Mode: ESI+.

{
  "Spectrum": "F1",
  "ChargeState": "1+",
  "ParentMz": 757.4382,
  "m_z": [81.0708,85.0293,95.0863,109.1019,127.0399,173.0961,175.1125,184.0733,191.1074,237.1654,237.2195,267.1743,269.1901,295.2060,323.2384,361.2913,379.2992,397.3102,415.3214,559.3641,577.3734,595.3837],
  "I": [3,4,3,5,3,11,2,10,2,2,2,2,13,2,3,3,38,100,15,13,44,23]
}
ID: Ion C39H65O14+, likely [M+H]+ of C39H64O14; structure open. Estimated probability 0.91. Retention time: 334 s.
Peak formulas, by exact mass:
- 595.3837 C33H55O9+
- 577.3734 C33H53O8+
- 559.3641 C33H51O7+
- 415.3214 C27H43O3+
- 397.3102 C27H41O2+
- 379.2992 C27H39O+
- 269.1901 C19H25O+
- 184.0733 C9H12O4+•
- 173.0961 C12H13O+
- 109.1019 C8H13+
- 85.0293 C4H5O2+

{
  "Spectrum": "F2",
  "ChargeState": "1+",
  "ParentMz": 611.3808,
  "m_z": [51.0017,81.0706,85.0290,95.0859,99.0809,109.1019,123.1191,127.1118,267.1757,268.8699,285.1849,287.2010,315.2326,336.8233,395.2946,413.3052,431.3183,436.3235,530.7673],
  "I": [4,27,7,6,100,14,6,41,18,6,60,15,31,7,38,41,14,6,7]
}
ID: The ion is C33H55O10+. Likely class: Steroids and steroid derivatives. Estimated probability 0.95. Retention time: 334 s.
Peak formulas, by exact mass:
- 413.3052 C27H41O3+
- 315.2326 C21H31O2+
- 287.2010 C19H27O2+
- 285.1849 C19H25O2+
- 267.1757 C19H23O+
- 127.1118 C8H15O+
- 109.1019 C8H13+
- 99.0809 C6H11O+
- 95.0859 C7H11+
- 85.0290 C4H5O2+
- 81.0706 C6H9+

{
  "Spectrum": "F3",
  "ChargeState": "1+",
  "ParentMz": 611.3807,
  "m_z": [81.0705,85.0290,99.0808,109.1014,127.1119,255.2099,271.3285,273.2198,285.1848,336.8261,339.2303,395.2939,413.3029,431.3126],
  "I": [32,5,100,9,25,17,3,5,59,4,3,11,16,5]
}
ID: The ion is C33H55O10+. Likely class: Steroids and steroid derivatives. Estimated probability 0.95. Retention time: 335 s.
Peak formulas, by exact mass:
- 285.1848 C19H25O2+
- 255.2099 C19H27+
- 127.1119 C8H15O+
- 109.1014 C8H13+
- 99.0808 C6H11O+
- 85.0290 C4H5O2+
- 81.0705 C6H9+

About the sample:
Organism or sample type: Beaucarnea recurvata
Acquired on: Orbitrap Fusion
Study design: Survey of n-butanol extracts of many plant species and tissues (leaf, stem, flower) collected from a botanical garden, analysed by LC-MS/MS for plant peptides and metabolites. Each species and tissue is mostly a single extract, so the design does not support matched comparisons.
Setting: botanical garden, adult live plants
Material: leaf
Project: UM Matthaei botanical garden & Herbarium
